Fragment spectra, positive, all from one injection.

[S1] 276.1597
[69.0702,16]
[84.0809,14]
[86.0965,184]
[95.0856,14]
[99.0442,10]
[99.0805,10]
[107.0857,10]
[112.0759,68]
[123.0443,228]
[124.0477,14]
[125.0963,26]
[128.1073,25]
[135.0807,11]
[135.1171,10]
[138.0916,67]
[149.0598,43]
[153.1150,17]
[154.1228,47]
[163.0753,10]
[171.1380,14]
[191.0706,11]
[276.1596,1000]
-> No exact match. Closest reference: Piperanine, O=C(C=CCCc1ccc2c(c1)OCO2)N1CCCCC1 ([M+H]+ 288.1594), shifted by -12.0000 (-C). Ion C16H22NO3+, neutral C16H21NO3. The scaffold is a hypothesis. Elutes at 3.6 min.
Peaks:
- 276.1596: precursor
- 191.0706: C11H11O3+ loss of C5H11N
- 163.0753: C10H11O2+
- 154.1228: C9H16NO+
- 149.0598: C9H9O2+
- 138.0916: C8H12NO+
- 128.1073: C7H14NO+
- 123.0443: C7H7O2+
- 112.0759: C6H10NO+
- 86.0965: C5H12N+
- 84.0809: C5H10N+
- 69.0702: C5H9+

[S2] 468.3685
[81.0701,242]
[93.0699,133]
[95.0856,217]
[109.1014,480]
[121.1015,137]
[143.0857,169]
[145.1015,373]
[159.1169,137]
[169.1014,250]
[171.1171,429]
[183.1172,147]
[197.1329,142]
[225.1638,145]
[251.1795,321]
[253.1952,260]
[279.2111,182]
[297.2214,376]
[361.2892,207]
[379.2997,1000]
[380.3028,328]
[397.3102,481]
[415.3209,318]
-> Likely formula C27H46O5 ([M+NH4]+, ion C27H50NO5+). Confidence 0.95. Elutes at 4.1 min.
Peaks:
- 415.3209: C27H43O3+ loss of 2 H2O + NH3
- 397.3102: C27H41O2+ loss of H9NO3
- 379.2997: C27H39O+ loss of H11NO4
- 253.1952: C19H25+
- 251.1795: C19H23+
- 225.1638: C17H21+
- 197.1329: C15H17+
- 183.1172: C14H15+
- 171.1171: C13H15+
- 169.1014: C13H13+
- 159.1169: C12H15+
- 145.1015: C11H13+
- 143.0857: C11H11+
- 121.1015: C9H13+
- 109.1014: C8H13+
- 95.0856: C7H11+
- 93.0699: C7H9+
- 81.0701: C6H9+

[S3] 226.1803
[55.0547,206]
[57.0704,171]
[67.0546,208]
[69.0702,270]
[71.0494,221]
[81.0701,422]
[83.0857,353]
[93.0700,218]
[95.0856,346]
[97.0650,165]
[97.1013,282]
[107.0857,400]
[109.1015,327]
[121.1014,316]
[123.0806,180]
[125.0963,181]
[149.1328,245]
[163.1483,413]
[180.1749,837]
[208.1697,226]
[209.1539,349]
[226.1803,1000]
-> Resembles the [M+H-H2O]+ spectrum of FA 13:1;O2 (m/z 227.1642); the precursor differs by +HN -O. Ion formula C13H24NO2+. The scaffold is a hypothesis. Elutes at 3.8 min.
Peaks:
- 226.1803: precursor
- 180.1749: C12H22N+ loss of CH2O2
- 163.1483: C12H19+ loss of CH5NO2
- 125.0963: C8H13O+
- 121.1014: C9H13+
- 109.1015: C8H13+
- 107.0857: C8H11+
- 97.1013: C7H13+
- 97.0650: C6H9O+
- 95.0856: C7H11+
- 93.0700: C7H9+
- 83.0857: C6H11+
- 81.0701: C6H9+
- 71.0494: C4H7O+
- 69.0702: C5H9+
- 67.0546: C5H7+
- 57.0704: C4H9+
- 55.0547: C4H7+

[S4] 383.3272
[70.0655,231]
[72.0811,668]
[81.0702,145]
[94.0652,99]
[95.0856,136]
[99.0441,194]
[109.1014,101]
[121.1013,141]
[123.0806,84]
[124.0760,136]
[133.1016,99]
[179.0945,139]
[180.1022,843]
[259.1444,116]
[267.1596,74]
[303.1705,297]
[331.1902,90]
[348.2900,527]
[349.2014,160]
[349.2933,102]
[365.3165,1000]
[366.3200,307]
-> Likely formula C22H42N2O3 ([M+H]+, ion C22H43N2O3+). Confidence 0.78. Elutes at 4.0 min.
Peaks:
- 365.3165: C22H41N2O2+ loss of H2O
- 348.2900: C22H38NO2+ loss of H2O + NH3
- 180.1022: C10H14NO2+
- 179.0945: C10H13NO2+•
- 133.1016: C10H13+
- 124.0760: C7H10NO+
- 123.0806: C8H11O+
- 121.1013: C9H13+
- 109.1014: C8H13+
- 99.0441: C5H7O2+
- 95.0856: C7H11+
- 94.0652: C6H8N+
- 81.0702: C6H9+
- 72.0811: C4H10N+
- 70.0655: C4H8N+

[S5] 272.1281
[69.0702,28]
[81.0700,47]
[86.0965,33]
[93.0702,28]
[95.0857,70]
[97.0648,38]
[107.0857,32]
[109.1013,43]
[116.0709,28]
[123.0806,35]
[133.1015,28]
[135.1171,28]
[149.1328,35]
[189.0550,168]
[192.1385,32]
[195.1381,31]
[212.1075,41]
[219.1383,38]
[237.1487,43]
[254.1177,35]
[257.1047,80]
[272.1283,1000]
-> The ion is C16H18NO3+. Confidence 0.98. Elutes at 3.7 min.
Peaks:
- 272.1283: precursor
- 257.1047: C15H15NO3+•
- 254.1177: C16H16NO2+ loss of H2O
- 212.1075: C14H14NO+ loss of C2H4O2
- 189.0550: C11H9O3+ loss of C5H9N
- 135.1171: C10H15+
- 133.1015: C10H13+
- 123.0806: C8H11O+
- 116.0709: C5H10NO2+
- 109.1013: C8H13+
- 107.0857: C8H11+
- 97.0648: C6H9O+
- 95.0857: C7H11+
- 93.0702: C7H9+
- 86.0965: C5H12N+
- 81.0700: C6H9+
- 69.0702: C5H9+

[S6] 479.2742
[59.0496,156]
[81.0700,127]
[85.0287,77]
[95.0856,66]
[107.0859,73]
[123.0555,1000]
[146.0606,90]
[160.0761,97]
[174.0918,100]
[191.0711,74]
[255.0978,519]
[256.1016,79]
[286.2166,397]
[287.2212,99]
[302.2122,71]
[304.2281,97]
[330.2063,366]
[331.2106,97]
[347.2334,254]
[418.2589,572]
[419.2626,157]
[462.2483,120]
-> The ion is C25H39N2O7+. Confidence 0.92. Elutes at 4.1 min.
Peaks:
- 462.2483: C25H36NO7+ loss of NH3
- 418.2589: C24H36NO5+ loss of CH3NO2
- 347.2334: C20H31N2O3+
- 330.2063: C20H28NO3+
- 304.2281: C19H30NO2+
- 302.2122: C19H28NO2+
- 286.2166: C19H28NO+
- 255.0978: C11H15N2O5+
- 191.0711: C11H11O3+
- 174.0918: C11H12NO+
- 160.0761: C10H10NO+
- 146.0606: C9H8NO+
- 123.0555: C6H7N2O+
- 107.0859: C8H11+
- 95.0856: C7H11+
- 85.0287: C4H5O2+
- 81.0700: C6H9+
- 59.0496: C3H7O+

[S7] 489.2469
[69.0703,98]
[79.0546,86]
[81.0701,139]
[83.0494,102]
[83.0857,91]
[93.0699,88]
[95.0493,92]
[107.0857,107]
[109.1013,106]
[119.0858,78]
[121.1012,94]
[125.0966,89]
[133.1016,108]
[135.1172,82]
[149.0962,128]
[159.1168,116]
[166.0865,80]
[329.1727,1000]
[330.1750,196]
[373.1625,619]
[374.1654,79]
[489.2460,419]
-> Likely formula C25H38O8 ([M+Na]+, ion C25H38NaO8+). Confidence 0.92. Elutes at 4.0 min.
Peaks:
- 489.2460: precursor
- 373.1625: C19H26NaO6+
- 329.1727: C18H26NaO4+
- 159.1168: C12H15+
- 149.0962: C10H13O+
- 135.1172: C10H15+
- 133.1016: C10H13+
- 125.0966: C8H13O+
- 121.1012: C9H13+
- 119.0858: C9H11+
- 109.1013: C8H13+
- 107.0857: C8H11+
- 95.0493: C6H7O+
- 93.0699: C7H9+
- 83.0857: C6H11+
- 83.0494: C5H7O+
- 81.0701: C6H9+
- 79.0546: C6H7+
- 69.0703: C5H9+

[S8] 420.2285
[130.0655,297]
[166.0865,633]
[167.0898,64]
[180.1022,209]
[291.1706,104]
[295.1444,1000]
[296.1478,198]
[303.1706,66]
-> Ion formula probably C25H30N3O3+. Confidence 0.61. Elutes at 4.2 min.
Peaks:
- 303.1706: C17H23N2O3+
- 295.1444: C18H19N2O2+
- 291.1706: C16H23N2O3+
- 180.1022: C10H14NO2+
- 166.0865: C9H12NO2+
- 130.0655: C9H8N+

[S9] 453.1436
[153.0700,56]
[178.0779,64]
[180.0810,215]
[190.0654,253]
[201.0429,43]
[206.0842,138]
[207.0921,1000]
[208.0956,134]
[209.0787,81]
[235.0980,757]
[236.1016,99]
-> The ion is C22H22ClN6O3+. Confidence 0.93. Elutes at 3.8 min.
Peaks:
- 235.0980: C14H11N4+
- 209.0787: C7H9N6O2+
- 207.0921: C14H11N2+
- 206.0842: C14H10N2+•
- 201.0429: C8H10ClN2O2+
- 190.0654: C14H8N+
- 180.0810: C13H10N+
- 153.0700: C12H9+

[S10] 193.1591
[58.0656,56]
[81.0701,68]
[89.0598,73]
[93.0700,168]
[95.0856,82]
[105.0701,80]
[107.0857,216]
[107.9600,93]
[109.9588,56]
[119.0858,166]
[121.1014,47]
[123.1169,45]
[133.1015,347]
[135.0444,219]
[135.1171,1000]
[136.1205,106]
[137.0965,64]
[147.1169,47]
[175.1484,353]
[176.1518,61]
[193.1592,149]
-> The ion is C13H21O+. Likely class: Prenol lipids. Confidence 1.00. Elutes at 3.7 min.
Peaks:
- 193.1592: precursor
- 175.1484: C13H19+ loss of H2O
- 147.1169: C11H15+ loss of C2H6O
- 137.0965: C9H13O+ loss of C4H8
- 135.1171: C10H15+ loss of C3H6O
- 133.1015: C10H13+ loss of C3H8O
- 123.1169: C9H15+ loss of C4H6O
- 121.1014: C9H13+ loss of C4H8O
- 119.0858: C9H11+ loss of C4H10O
- 107.0857: C8H11+ loss of C5H10O
- 105.0701: C8H9+ loss of C5H12O
- 95.0856: C7H11+ loss of C6H10O
- 93.0700: C7H9+
- 81.0701: C6H9+
Ranked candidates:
- 0.15 Ionone, CC(=O)C=CC1C(C)=CCCC1(C)C as [M+H]+
- 0.03 4-(6,6-dimethyl-2-bicyclo[3.1.1]hept-2-enyl)butan-2-one, CC(=O)CCC1=CCC2CC1C2(C)C as [M+H]+
- 0.03 C=C1CCC(O)C(C)(C)C1CCC(C)=O as [M+H-H2O]+
- 0.79 not listed

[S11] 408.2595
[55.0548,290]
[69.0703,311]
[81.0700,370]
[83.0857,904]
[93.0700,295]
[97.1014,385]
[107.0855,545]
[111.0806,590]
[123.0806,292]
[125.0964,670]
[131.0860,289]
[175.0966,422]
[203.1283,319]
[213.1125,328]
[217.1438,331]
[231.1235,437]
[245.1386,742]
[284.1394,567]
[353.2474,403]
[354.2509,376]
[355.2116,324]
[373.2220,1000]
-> Likely formula C19H34O8 ([M+NH4]+, ion C19H38NO8+). Confidence 0.94. Elutes at 3.7 min.
Peaks:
- 373.2220: C19H33O7+ loss of H2O + NH3
- 355.2116: C19H31O6+ loss of 2 H2O + NH3
- 245.1386: C12H21O5+
- 231.1235: C11H19O5+
- 217.1438: C11H21O4+
- 213.1125: C11H17O4+
- 203.1283: C10H19O4+
- 175.0966: C8H15O4+
- 131.0860: C10H11+
- 125.0964: C8H13O+
- 123.0806: C8H11O+
- 111.0806: C7H11O+
- 107.0855: C8H11+
- 97.1014: C7H13+
- 93.0700: C7H9+
- 83.0857: C6H11+
- 81.0700: C6H9+
- 69.0703: C5H9+
- 55.0548: C4H7+

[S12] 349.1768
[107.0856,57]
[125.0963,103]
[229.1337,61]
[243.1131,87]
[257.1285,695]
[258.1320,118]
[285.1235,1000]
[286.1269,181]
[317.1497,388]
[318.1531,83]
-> Likely formula C18H24N2O5 ([M+H]+, ion C18H25N2O5+). Confidence 0.92. Elutes at 3.7 min.
Peaks:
- 317.1497: C17H21N2O4+ loss of CH4O
- 285.1235: C16H17N2O3+ loss of C2H8O2
- 257.1285: C15H17N2O2+ loss of C3H8O3
- 243.1131: C14H15N2O2+
- 229.1337: C14H17N2O+
- 125.0963: C8H13O+
- 107.0856: C8H11+

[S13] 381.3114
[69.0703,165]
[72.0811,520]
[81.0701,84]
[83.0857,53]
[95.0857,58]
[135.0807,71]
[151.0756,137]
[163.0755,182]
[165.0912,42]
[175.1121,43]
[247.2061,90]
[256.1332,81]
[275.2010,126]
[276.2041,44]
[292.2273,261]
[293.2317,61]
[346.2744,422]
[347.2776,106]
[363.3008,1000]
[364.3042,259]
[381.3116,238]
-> Likely formula C22H40N2O3 ([M+H]+, ion C22H41N2O3+). Confidence 0.94. Elutes at 4.2 min.
Peaks:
- 381.3116: precursor
- 363.3008: C22H39N2O2+ loss of H2O
- 346.2744: C22H36NO2+ loss of H2O + NH3
- 292.2273: C18H30NO2+ loss of C4H11NO
- 247.2061: C17H27O+
- 175.1121: C12H15O+
- 165.0912: C10H13O2+
- 163.0755: C10H11O2+
- 151.0756: C9H11O2+
- 135.0807: C9H11O+
- 95.0857: C7H11+
- 83.0857: C6H11+
- 81.0701: C6H9+
- 72.0811: C4H10N+
- 69.0703: C5H9+

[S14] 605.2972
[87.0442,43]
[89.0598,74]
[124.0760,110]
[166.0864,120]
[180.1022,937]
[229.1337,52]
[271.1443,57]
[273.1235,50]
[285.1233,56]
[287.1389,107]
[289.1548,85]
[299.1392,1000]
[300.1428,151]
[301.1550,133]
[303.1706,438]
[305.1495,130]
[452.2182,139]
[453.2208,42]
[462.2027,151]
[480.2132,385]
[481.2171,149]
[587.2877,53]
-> Likely formula C33H40N4O7 ([M+H]+, ion C33H41N4O7+). Confidence 0.95. Elutes at 3.8 min.
Peaks:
- 587.2877: C33H39N4O6+ loss of H2O
- 480.2132: C26H30N3O6+
- 462.2027: C26H28N3O5+
- 452.2182: C25H30N3O5+
- 305.1495: C16H21N2O4+
- 303.1706: C17H23N2O3+
- 301.1550: C17H21N2O3+
- 299.1392: C17H19N2O3+
- 289.1548: C16H21N2O3+
- 287.1389: C16H19N2O3+
- 285.1233: C16H17N2O3+
- 273.1235: C15H17N2O3+
- 271.1443: C16H19N2O2+
- 229.1337: C14H17N2O+
- 180.1022: C10H14NO2+
- 166.0864: C9H12NO2+
- 124.0760: C7H10NO+
- 87.0442: C4H7O2+

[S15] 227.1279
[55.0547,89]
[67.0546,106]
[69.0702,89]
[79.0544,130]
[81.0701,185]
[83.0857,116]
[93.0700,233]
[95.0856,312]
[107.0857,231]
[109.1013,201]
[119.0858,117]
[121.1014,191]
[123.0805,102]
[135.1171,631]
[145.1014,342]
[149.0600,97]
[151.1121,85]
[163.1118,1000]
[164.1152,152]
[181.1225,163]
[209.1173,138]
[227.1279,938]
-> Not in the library, but it fragments like Dihydroactinidiolide (CC1(C)CCCC2(C)OC(=O)C=C12) offset by +46.0055 = +CH2O2. Ion C12H19O4+, neutral C12H18O4. The formula is firmer than the structure. Elutes at 3.6 min.
Peaks:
- 227.1279: precursor
- 209.1173: C12H17O3+ loss of H2O
- 181.1225: C11H17O2+ loss of CH2O2
- 163.1118: C11H15O+ loss of CH2O2 + H2O
- 149.0600: C9H9O2+ loss of C3H10O2
- 145.1014: C11H13+ loss of CH6O4
- 135.1171: C10H15+ loss of C2H4O4
- 123.0805: C8H11O+
- 121.1014: C9H13+
- 119.0858: C9H11+
- 109.1013: C8H13+
- 107.0857: C8H11+
- 95.0856: C7H11+
- 93.0700: C7H9+
- 81.0701: C6H9+
- 79.0544: C6H7+
- 69.0702: C5H9+
- 67.0546: C5H7+
- 55.0547: C4H7+

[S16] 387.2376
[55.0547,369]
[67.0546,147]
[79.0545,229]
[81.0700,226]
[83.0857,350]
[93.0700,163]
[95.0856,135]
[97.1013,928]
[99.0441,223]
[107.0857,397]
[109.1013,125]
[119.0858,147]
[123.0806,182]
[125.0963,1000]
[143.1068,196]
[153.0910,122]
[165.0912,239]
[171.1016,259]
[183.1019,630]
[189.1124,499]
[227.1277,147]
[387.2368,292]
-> The ion is C20H35O7+. Confidence 1.00. Elutes at 3.9 min.
Peaks:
- 387.2368: precursor
- 227.1277: C12H19O4+
- 189.1124: C9H17O4+
- 183.1019: C10H15O3+
- 171.1016: C9H15O3+
- 165.0912: C10H13O2+
- 153.0910: C9H13O2+
- 143.1068: C8H15O2+
- 125.0963: C8H13O+
- 123.0806: C8H11O+
- 119.0858: C9H11+
- 109.1013: C8H13+
- 107.0857: C8H11+
- 99.0441: C5H7O2+
- 97.1013: C7H13+
- 95.0856: C7H11+
- 93.0700: C7H9+
- 83.0857: C6H11+
- 81.0700: C6H9+
- 79.0545: C6H7+
- 67.0546: C5H7+
- 55.0547: C4H7+

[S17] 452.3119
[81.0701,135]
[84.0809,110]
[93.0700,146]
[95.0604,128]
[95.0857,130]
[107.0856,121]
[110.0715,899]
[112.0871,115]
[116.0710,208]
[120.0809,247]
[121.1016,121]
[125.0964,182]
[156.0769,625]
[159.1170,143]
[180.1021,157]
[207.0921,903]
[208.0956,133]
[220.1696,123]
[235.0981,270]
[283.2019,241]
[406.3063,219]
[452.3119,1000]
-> Ion formula probably C24H42N3O5+. Confidence 0.67. Elutes at 3.6 min.
Peaks:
- 452.3119: precursor
- 406.3063: C23H40N3O3+ loss of CH2O2
- 283.2019: C15H27N2O3+
- 220.1696: C14H22NO+
- 207.0921: C14H11N2+
- 180.1021: C10H14NO2+
- 159.1170: C12H15+
- 156.0769: C6H10N3O2+
- 125.0964: C8H13O+
- 121.1016: C9H13+
- 120.0809: C8H10N+
- 116.0710: C5H10NO2+
- 112.0871: C5H10N3+
- 110.0715: C5H8N3+
- 107.0856: C8H11+
- 95.0857: C7H11+
- 95.0604: C5H7N2+
- 93.0700: C7H9+
- 84.0809: C5H10N+
- 81.0701: C6H9+
Ranked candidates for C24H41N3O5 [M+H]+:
- 0.11 O=C(O)CCCCCCCCCCCCCCCCC(=O)NC(Cc1cnc[nH]1)C(=O)O (in silico)
- 0.89 not listed

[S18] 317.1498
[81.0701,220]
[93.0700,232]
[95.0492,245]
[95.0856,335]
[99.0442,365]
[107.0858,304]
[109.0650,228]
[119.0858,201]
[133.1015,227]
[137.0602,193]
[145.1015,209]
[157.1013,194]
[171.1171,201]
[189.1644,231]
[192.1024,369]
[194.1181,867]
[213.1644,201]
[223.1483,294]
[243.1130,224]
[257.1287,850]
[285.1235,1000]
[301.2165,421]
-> The ion is C17H21N2O4+. Confidence 0.92. Elutes at 3.7 min.
Peaks:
- 285.1235: C16H17N2O3+ loss of CH4O
- 257.1287: C15H17N2O2+ loss of C2H4O2
- 243.1130: C14H15N2O2+ loss of C3H6O2
- 213.1644: C16H21+
- 194.1181: C11H16NO2+
- 192.1024: C11H14NO2+
- 189.1644: C14H21+
- 171.1171: C13H15+
- 157.1013: C12H13+
- 145.1015: C11H13+
- 137.0602: C8H9O2+
- 133.1015: C10H13+
- 119.0858: C9H11+
- 109.0650: C7H9O+
- 107.0858: C8H11+
- 99.0442: C5H7O2+
- 95.0856: C7H11+
- 95.0492: C6H7O+
- 93.0700: C7H9+
- 81.0701: C6H9+

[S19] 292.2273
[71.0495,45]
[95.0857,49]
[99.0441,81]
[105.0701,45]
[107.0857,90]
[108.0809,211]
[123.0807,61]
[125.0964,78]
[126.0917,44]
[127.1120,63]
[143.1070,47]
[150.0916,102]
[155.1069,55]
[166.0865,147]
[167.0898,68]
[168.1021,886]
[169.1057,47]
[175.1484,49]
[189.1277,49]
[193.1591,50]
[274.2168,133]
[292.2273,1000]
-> The ion is C18H30NO2+. Confidence 0.98. Elutes at 3.6 min.
Peaks:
- 292.2273: precursor
- 274.2168: C18H28NO+ loss of H2O
- 193.1591: C13H21O+ loss of C5H9NO
- 189.1277: C13H17O+
- 175.1484: C13H19+
- 168.1021: C9H14NO2+
- 166.0865: C9H12NO2+
- 155.1069: C9H15O2+
- 150.0916: C9H12NO+
- 143.1070: C8H15O2+
- 127.1120: C8H15O+
- 126.0917: C7H12NO+
- 125.0964: C8H13O+
- 123.0807: C8H11O+
- 108.0809: C7H10N+
- 107.0857: C8H11+
- 105.0701: C8H9+
- 99.0441: C5H7O2+
- 95.0857: C7H11+
- 71.0495: C4H7O+

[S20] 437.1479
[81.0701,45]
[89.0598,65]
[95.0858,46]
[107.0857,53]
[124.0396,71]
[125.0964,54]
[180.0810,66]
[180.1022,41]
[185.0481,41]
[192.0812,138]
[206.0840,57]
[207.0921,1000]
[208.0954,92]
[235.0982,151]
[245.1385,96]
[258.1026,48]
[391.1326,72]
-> [M+H]+ of C22H21ClN6O2: Losartan carboxylic acid, CCCCc1nc(Cl)c(C(=O)O)n1Cc1ccc(-c2ccccc2-c2nn[nH]n2)cc1, or an isomer much like it. Likely class: Azoles. Confidence 0.93. Elutes at 3.5 min.
Peaks:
- 258.1026: C17H12N3+
- 235.0982: C14H11N4+
- 207.0921: C14H11N2+
- 192.0812: C14H10N+
- 185.0481: C8H10ClN2O+
- 180.0810: C13H10N+
- 125.0964: C8H13O+
- 107.0857: C8H11+
- 95.0858: C7H11+
- 81.0701: C6H9+
Ranked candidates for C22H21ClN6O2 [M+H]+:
- 0.36 Losartan carboxylic acid, CCCCc1nc(Cl)c(C(=O)O)n1Cc1ccc(-c2ccccc2-c2nn[nH]n2)cc1
- 0.03 CC(=O)CCc1nc(Cl)c(CO)n1Cc1ccc(-c2ccccc2-c2nn[nH]n2)cc1 (in silico)
- 0.61 not listed

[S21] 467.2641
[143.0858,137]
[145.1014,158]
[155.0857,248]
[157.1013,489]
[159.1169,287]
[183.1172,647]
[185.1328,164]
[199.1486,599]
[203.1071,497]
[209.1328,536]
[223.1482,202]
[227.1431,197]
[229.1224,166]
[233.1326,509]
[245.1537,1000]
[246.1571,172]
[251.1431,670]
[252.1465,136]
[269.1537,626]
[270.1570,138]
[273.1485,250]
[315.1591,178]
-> Likely formula C25H38O8 ([M+H]+, ion C25H39O8+). Confidence 0.96. Elutes at 4.0 min.
Peaks:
- 273.1485: C17H21O3+
- 251.1431: C18H19O+
- 245.1537: C16H21O2+
- 233.1326: C18H17+
- 229.1224: C15H17O2+
- 227.1431: C16H19O+
- 223.1482: C17H19+
- 209.1328: C16H17+
- 203.1071: C13H15O2+
- 199.1486: C15H19+
- 185.1328: C14H17+
- 183.1172: C14H15+
- 159.1169: C12H15+
- 157.1013: C12H13+
- 155.0857: C12H11+
- 145.1014: C11H13+
- 143.0858: C11H11+

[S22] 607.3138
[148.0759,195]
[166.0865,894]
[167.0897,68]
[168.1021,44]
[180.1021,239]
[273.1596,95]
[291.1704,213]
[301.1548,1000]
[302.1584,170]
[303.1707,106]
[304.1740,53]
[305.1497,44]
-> Likely formula C33H42N4O7 ([M+H]+, ion C33H43N4O7+). Likely class: Tetrapyrroles and derivatives. Confidence 0.96. Elutes at 4.0 min.
Peaks:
- 305.1497: C16H21N2O4+
- 303.1707: C17H23N2O3+
- 301.1548: C17H21N2O3+
- 291.1704: C16H23N2O3+
- 273.1596: C16H21N2O2+
- 180.1021: C10H14NO2+
- 168.1021: C9H14NO2+
- 166.0865: C9H12NO2+
- 148.0759: C9H10NO+

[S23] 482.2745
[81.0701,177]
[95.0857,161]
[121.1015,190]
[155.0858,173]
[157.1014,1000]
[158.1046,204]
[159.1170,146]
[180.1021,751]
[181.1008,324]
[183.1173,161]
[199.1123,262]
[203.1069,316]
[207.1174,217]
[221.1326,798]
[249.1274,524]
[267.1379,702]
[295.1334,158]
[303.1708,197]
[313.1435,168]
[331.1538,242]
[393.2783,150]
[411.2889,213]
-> The ion is C25H40NO8+. Confidence 0.98. Elutes at 4.1 min.
Peaks:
- 249.1274: C18H17O+
- 221.1326: C17H17+
- 207.1174: C16H15+
- 203.1069: C13H15O2+
- 199.1123: C14H15O+
- 183.1173: C14H15+
- 181.1008: C14H13+
- 180.1021: C10H14NO2+
- 159.1170: C12H15+
- 157.1014: C12H13+
- 155.0858: C12H11+
- 121.1015: C9H13+
- 95.0857: C7H11+
- 81.0701: C6H9+

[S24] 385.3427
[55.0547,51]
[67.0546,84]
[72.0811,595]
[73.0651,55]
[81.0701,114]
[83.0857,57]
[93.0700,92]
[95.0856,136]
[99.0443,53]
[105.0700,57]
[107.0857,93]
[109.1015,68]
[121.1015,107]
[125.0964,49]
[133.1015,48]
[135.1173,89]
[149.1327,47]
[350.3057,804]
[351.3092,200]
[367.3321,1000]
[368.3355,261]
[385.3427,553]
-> Likely formula C22H44N2O3 ([M+H]+, ion C22H45N2O3+). Confidence 0.96. Elutes at 4.2 min.
Peaks:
- 385.3427: precursor
- 367.3321: C22H43N2O2+ loss of H2O
- 350.3057: C22H40NO2+ loss of H2O + NH3
- 149.1327: C11H17+
- 135.1173: C10H15+
- 133.1015: C10H13+
- 125.0964: C8H13O+
- 121.1015: C9H13+
- 109.1015: C8H13+
- 107.0857: C8H11+
- 105.0700: C8H9+
- 99.0443: C5H7O2+
- 95.0856: C7H11+
- 93.0700: C7H9+
- 83.0857: C6H11+
- 81.0701: C6H9+
- 73.0651: C4H9O+
- 72.0811: C4H10N+
- 67.0546: C5H7+
- 55.0547: C4H7+

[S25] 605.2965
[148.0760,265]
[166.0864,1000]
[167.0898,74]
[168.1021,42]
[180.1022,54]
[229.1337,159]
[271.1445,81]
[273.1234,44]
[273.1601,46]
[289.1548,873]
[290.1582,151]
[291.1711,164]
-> The ion is C33H41N4O7+. Confidence 0.92. Elutes at 4.2 min.
Peaks:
- 291.1711: C16H23N2O3+
- 289.1548: C16H21N2O3+
- 273.1601: C16H21N2O2+
- 273.1234: C15H17N2O3+
- 271.1445: C16H19N2O2+
- 229.1337: C14H17N2O+
- 180.1022: C10H14NO2+
- 168.1021: C9H14NO2+
- 166.0864: C9H12NO2+
- 148.0760: C9H10NO+

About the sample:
Organism or sample type: Homo sapiens
Acquired on: Q Exactive
Study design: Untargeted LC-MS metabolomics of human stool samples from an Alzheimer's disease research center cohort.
Material: stool
Project: U19 Stanford ADRC Samples
Repository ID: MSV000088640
